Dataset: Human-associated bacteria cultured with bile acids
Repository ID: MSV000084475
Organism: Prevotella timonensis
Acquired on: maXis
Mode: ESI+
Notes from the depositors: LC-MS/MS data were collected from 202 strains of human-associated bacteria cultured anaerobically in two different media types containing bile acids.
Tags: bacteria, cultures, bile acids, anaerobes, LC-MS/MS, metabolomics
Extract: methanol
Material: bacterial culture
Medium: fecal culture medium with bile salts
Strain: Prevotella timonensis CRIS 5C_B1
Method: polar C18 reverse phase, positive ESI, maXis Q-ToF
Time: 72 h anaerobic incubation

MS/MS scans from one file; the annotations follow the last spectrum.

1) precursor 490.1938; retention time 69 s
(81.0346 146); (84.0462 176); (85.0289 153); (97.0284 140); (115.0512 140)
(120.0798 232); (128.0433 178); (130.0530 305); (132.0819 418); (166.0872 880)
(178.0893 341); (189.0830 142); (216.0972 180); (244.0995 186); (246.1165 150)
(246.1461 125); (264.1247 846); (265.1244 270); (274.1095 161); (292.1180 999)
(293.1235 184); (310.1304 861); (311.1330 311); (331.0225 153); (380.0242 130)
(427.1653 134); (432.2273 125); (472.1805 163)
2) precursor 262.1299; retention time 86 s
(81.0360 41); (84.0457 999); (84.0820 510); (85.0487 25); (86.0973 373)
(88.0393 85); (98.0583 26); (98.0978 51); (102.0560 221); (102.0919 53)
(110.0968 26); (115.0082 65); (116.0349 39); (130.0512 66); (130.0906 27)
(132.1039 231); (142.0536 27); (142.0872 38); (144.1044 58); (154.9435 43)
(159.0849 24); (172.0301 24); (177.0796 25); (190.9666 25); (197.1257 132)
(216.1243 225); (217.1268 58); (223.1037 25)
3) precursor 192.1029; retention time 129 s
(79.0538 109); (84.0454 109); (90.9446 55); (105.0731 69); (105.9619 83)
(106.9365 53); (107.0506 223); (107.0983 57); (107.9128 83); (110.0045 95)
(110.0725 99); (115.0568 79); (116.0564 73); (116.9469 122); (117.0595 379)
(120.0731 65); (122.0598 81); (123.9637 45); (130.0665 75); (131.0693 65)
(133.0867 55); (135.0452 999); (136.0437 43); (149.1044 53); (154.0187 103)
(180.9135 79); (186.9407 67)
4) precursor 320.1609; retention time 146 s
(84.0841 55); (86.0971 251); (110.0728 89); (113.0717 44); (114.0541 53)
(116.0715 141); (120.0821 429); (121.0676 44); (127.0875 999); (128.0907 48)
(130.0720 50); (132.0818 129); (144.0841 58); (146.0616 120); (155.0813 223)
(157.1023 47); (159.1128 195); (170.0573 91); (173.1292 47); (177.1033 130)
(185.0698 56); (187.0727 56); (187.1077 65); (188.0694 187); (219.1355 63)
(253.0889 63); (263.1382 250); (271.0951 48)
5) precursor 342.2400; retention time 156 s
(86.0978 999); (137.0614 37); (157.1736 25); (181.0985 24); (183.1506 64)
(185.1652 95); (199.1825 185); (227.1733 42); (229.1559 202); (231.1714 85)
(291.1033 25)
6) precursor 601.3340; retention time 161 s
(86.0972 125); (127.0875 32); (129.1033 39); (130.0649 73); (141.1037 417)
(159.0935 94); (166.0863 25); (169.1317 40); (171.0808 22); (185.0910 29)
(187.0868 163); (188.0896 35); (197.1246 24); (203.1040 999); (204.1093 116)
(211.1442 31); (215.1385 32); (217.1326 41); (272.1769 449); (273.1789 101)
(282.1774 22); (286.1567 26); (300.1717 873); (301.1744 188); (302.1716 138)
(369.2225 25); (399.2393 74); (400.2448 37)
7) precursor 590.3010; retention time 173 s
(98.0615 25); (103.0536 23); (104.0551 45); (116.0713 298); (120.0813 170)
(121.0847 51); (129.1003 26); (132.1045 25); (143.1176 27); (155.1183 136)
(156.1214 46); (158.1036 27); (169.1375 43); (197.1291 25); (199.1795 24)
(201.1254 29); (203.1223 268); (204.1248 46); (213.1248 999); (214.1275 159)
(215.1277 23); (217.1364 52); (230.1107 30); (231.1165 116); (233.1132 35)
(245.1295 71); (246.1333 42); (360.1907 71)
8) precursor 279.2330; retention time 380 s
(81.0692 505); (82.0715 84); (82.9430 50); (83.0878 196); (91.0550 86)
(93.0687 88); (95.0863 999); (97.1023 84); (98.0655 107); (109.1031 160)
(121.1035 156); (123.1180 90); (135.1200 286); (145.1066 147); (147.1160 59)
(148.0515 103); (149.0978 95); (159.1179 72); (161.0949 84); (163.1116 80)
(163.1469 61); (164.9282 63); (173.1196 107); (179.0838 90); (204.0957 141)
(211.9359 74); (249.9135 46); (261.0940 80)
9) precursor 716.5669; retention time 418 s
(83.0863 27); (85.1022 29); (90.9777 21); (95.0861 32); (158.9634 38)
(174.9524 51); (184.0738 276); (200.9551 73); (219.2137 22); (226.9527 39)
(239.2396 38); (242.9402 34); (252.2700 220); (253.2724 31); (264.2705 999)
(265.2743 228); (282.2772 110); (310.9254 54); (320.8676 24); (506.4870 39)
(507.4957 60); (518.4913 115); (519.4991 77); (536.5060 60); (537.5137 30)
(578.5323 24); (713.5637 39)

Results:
1 (490.1938): Likely formula C21H31NO12 ([M+H]+, ion C21H32NO12+). Likely class: Carboxylic acids and derivatives. (p = 0.92).
Chance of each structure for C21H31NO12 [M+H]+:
- O=C(O)C(Cc1ccccc1)NCC1(O)OCC(O)C(OC2OC(CO)C(O)C(O)C2O)C1O 0.24
- O=C(O)C(Cc1ccccc1)NCC1(O)OC(CO)C(OC2OC(CO)C(O)C(O)C2O)C1O (in silico) 0.06
- other 0.70
Fragment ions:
- m/z 81.0346 C5H5O+
- m/z 84.0462 C4H6NO+
- m/z 85.0289 C4H5O2+
- m/z 97.0284 C5H5O2+
- m/z 120.0798 C8H10N+
- m/z 132.0819 C9H10N+
- m/z 166.0872 C9H12NO2+
- m/z 178.0893 C10H12NO2+
- m/z 244.0995 C14H14NO3+
- m/z 246.1165 C14H16NO3+
- m/z 264.1247 C14H18NO4+
- m/z 265.1244 C18H17O2+
- m/z 292.1180 C15H18NO5+ (loss of C6H14O7)
- m/z 310.1304 C15H20NO6+ (loss of C6H12O6)
- m/z 427.1653 C20H27O10+ (loss of CH5NO2)
- m/z 472.1805 C21H30NO11+ (loss of H2O)
2 (262.1299): Likely formula C11H19NO6 ([M+H]+, ion C11H20NO6+). Likely class: Carboxylic acids and derivatives.
Fragment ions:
- m/z 84.0457 C4H6NO+ (loss of C7H14O5)
- m/z 84.0820 C5H10N+ (loss of C6H10O6)
- m/z 86.0973 C5H12N+ (loss of C6H8O6)
- m/z 88.0393 C3H6NO2+ (loss of C8H14O4)
- m/z 98.0978 C6H12N+ (loss of C5H8O6)
- m/z 102.0560 C4H8NO2+ (loss of C7H12O4)
- m/z 102.0919 C5H12NO+ (loss of C6H8O5)
- m/z 130.0512 C5H8NO3+ (loss of C6H12O3)
- m/z 132.1039 C6H14NO2+ (loss of C5H6O4)
- m/z 144.1044 C7H14NO2+ (loss of C4H6O4)
- m/z 216.1243 C10H18NO4+ (loss of CH2O2)
3 (192.1029): Ion formula C11H14NO2+; adduct and structure open.
Fragment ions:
- m/z 79.0538 C6H7+ (loss of C5H7NO2)
- m/z 84.0454 C4H6NO+ (loss of C7H8O)
- m/z 107.0506 C7H7O+ (loss of C4H7NO)
- m/z 115.0568 C9H7+ (loss of C2H7NO2)
- m/z 122.0598 C7H8NO+ (loss of C4H6O)
- m/z 130.0665 C9H8N+ (loss of C2H6O2)
- m/z 135.0452 C8H7O2+ (loss of C3H7N)
4 (320.1609): Likely formula C16H21N3O4 ([M+H]+, ion C16H22N3O4+).
Chance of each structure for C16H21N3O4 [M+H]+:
- Gly-Phe-Pro, NCC(=O)NC(Cc1ccccc1)C(=O)N1CCCC1C(=O)O 0.11
- Gly-Pro-Phe, NCC(=O)N1CCCC1C(=O)NC(Cc1ccccc1)C(=O)O 0.05
- other 0.84
Fragment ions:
- m/z 86.0971 C5H12N+
- m/z 110.0728 C5H8N3+
- m/z 113.0717 C5H9N2O+
- m/z 114.0541 C5H8NO2+
- m/z 116.0715 C5H10NO2+
- m/z 120.0821 C8H10N+
- m/z 127.0875 C6H11N2O+ (loss of C10H11NO3)
- m/z 132.0818 C9H10N+ (loss of C7H12N2O4)
- m/z 146.0616 C9H8NO+ (loss of C7H14N2O3)
- m/z 155.0813 C7H11N2O2+ (loss of C9H11NO2)
- m/z 157.1023 C12H13+ (loss of C4H9N3O4)
- m/z 159.1128 C7H15N2O2+ (loss of C9H7NO2)
- m/z 170.0573 C6H8N3O3+ (loss of C10H14O)
- m/z 173.1292 C8H17N2O2+ (loss of C8H5NO2)
- m/z 177.1033 C10H13N2O+ (loss of C6H9NO3)
- m/z 187.0727 C7H11N2O4+ (loss of C9H11N)
- m/z 187.1077 C8H15N2O3+ (loss of C8H7NO)
- m/z 188.0694 C6H10N3O4+ (loss of C10H12)
- m/z 263.1382 C14H19N2O3+ (loss of C2H3NO)
5 (342.2400): Likely formula C17H31N3O4 ([M+H]+, ion C17H32N3O4+). (p = 0.90).
Fragment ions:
- m/z 86.0978 C5H12N+
- m/z 183.1506 C10H19N2O+ (loss of C7H13NO3)
- m/z 185.1652 C10H21N2O+ (loss of C7H11NO3)
- m/z 199.1825 C11H23N2O+ (loss of C6H9NO3)
- m/z 229.1559 C11H21N2O3+ (loss of C6H11NO)
- m/z 231.1714 C11H23N2O3+ (loss of C6H9NO)
6 (601.3340): Likely formula C30H44N6O7 ([M+H]+, ion C30H45N6O7+). Likely class: Polypeptides.
Chance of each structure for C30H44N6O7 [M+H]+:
- CC(C)CC(N)C(=O)NC(Cc1c[nH]c2ccccc12)C(=O)NC(C(=O)N1CCCC1C(=O)NC(CO)C(=O)O)C(C)C (in silico) 0.15
- CCC(C)C(N)C(=O)NC(Cc1c[nH]c2ccccc12)C(=O)NC(C(=O)N1CCCC1C(=O)NC(CO)C(=O)O)C(C)C (in silico) 0.05
- other 0.80
Fragment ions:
- m/z 86.0972 C5H12N+
- m/z 130.0649 C9H8N+
- m/z 141.1037 C7H13N2O+
- m/z 159.0935 C10H11N2+
- m/z 187.0868 C11H11N2O+
- m/z 272.1769 C16H22N3O+
7 (590.3010): Likely formula C29H43N5O6S ([M+H]+, ion C29H44N5O6S+). Likely class: Polypeptides. (p = 0.95).
Chance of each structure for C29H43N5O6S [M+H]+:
- CSCCC(NC(=O)C(N)C(C)C)C(=O)NC(Cc1ccccc1)C(=O)N1CCCC1C(=O)N1CCCC1C(=O)O (in silico) 0.20
- other 0.80
Fragment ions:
- m/z 104.0551 C4H10NS+
- m/z 116.0713 C5H10NO2+
- m/z 120.0813 C8H10N+
- m/z 155.1183 C8H15N2O+
- m/z 203.1223 C9H19N2OS+
- m/z 213.1248 C10H17N2O3+
- m/z 245.1295 C14H17N2O2+
8 (279.2330): Ion formula C18H31O2+; adduct and structure open.
Fragment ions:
- m/z 81.0692 C6H9+ (loss of C12H22O2)
- m/z 83.0878 C6H11+ (loss of C12H20O2)
- m/z 91.0550 C7H7+ (loss of C11H24O2)
- m/z 93.0687 C7H9+ (loss of C11H22O2)
- m/z 95.0863 C7H11+ (loss of C11H20O2)
- m/z 97.1023 C7H13+ (loss of C11H18O2)
- m/z 109.1031 C8H13+ (loss of C10H18O2)
- m/z 121.1035 C9H13+ (loss of C9H18O2)
- m/z 123.1180 C9H15+ (loss of C9H16O2)
- m/z 147.1160 C11H15+ (loss of C7H16O2)
- m/z 149.0978 C10H13O+ (loss of C8H18O)
- m/z 163.1116 C11H15O+ (loss of C7H16O)
9 (716.5669): Tentative: HexCer 34:1;O3 (C40H77NO9, [M+H]+). Class: hexosylceramide.
Fragment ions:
- m/z 252.2700 C17H34N+
- m/z 264.2705 C18H34N+
- m/z 518.4913 C34H64NO2+ (loss of C6H14O7)
- m/z 536.5060 C34H66NO3+ (loss of C6H12O6)
